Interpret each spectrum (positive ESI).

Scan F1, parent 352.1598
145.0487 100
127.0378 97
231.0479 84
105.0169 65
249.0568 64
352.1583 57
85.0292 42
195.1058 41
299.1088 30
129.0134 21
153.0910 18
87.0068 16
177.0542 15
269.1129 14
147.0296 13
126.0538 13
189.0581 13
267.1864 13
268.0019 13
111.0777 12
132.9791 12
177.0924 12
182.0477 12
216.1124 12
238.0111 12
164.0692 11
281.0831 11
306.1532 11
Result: C14H26NO9+; most likely C14H22O9 as [M+NH4]+. No structure assigned. Confidence 0.93. Retention 2.0 min.
Chance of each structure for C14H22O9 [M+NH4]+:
CC(C)=CCOC1OC(COC(=O)CC(=O)O)C(O)C(O)C1O (in silico) 8%
C=CC(C)(C)OC1OC(COC(=O)CC(=O)O)C(O)C(O)C1O (in silico) 3%
something else 89%
Peak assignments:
85.0292 C4H5O2+
87.0068 C3H3O3+
105.0169 C3H5O4+
127.0378 C6H7O3+
145.0487 C6H9O4+
147.0296 C5H7O5+
153.0910 C9H13O2+ (C5H13NO7 lost)
164.0692 C9H10NO2+ (C5H16O7 lost)
177.0542 C10H9O3+ (C4H17NO6 lost)
281.0831 C10H17O9+ (C4H9N lost)
299.1088 C14H19O7+ (2 H2O + NH3 lost)
306.1532 C13H24NO7+ (CH2O2 lost)
352.1583 precursor

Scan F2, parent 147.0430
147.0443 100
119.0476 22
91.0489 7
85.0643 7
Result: Ion formula C9H7O2+; adduct and structure open. Confidence 0.99. Retention 1.2 min.
Peak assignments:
119.0476 C8H7O+ (CO lost)
147.0443 precursor

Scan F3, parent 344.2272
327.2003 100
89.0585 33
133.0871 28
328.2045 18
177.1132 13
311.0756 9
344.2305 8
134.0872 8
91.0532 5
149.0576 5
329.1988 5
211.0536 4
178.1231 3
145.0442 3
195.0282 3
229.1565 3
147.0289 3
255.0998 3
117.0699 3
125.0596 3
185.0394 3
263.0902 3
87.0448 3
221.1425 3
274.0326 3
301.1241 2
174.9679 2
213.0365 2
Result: Ion formula C14H34NO8+; adduct and structure open. Confidence 1.00. Retention 1.6 min.
Peak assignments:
89.0585 C4H9O2+
91.0532 C7H7+
149.0576 C9H9O2+ (C5H25NO6 lost)
177.1132 C8H17O4+ (C6H17NO4 lost)
327.2003 C14H31O8+ (NH3 lost)
344.2305 precursor

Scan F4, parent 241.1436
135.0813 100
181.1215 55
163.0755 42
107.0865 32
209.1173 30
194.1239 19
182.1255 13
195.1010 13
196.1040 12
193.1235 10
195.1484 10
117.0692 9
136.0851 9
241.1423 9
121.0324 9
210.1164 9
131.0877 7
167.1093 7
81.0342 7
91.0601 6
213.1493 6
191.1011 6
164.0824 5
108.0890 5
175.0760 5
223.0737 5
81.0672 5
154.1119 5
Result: C13H21O4+; most likely C13H20O4 as [M+H]+. No structure assigned. Confidence 0.91. Retention 5.7 min.
Peak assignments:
81.0342 C5H5O+ (C8H16O3 lost)
107.0865 C8H11+ (C5H10O4 lost)
117.0692 C9H9+ (C4H12O4 lost)
135.0813 C9H11O+ (C4H10O3 lost)
163.0755 C10H11O2+ (C3H10O2 lost)
175.0760 C11H11O2+ (C2H10O2 lost)
181.1215 C11H17O2+ (C2H4O2 lost)
193.1235 C12H17O2+ (CH4O2 lost)
195.1010 C11H15O3+ (C2H6O lost)
209.1173 C12H17O3+ (CH4O lost)
213.1493 C12H21O3+ (CO lost)
241.1423 precursor

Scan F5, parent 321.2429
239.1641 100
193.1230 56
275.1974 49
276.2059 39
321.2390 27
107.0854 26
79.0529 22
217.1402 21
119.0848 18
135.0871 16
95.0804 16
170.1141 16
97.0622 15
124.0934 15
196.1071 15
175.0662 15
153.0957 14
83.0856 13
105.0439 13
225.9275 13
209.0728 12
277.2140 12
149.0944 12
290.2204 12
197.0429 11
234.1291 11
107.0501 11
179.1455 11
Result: Ion formula C20H33O3+; adduct and structure open. Confidence 0.92. Retention 5.6 min.
Peak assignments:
79.0529 C6H7+
83.0856 C6H11+
107.0501 C7H7O+
107.0854 C8H11+
119.0848 C9H11+
149.0944 C10H13O+ (C10H20O2 lost)
193.1230 C12H17O2+ (C8H16O lost)
239.1641 C14H23O3+ (C6H10 lost)
275.1974 C18H27O2+ (C2H6O lost)
277.2140 C18H29O2+ (C2H4O lost)
321.2390 precursor

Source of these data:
Sample origin: Citrus sinensis
Mass spectrometer: maXis 4G
Study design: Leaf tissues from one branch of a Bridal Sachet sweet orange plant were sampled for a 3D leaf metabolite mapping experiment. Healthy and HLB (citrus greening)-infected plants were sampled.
This injection: material: leaf; extract: ethanol (100%)
Title: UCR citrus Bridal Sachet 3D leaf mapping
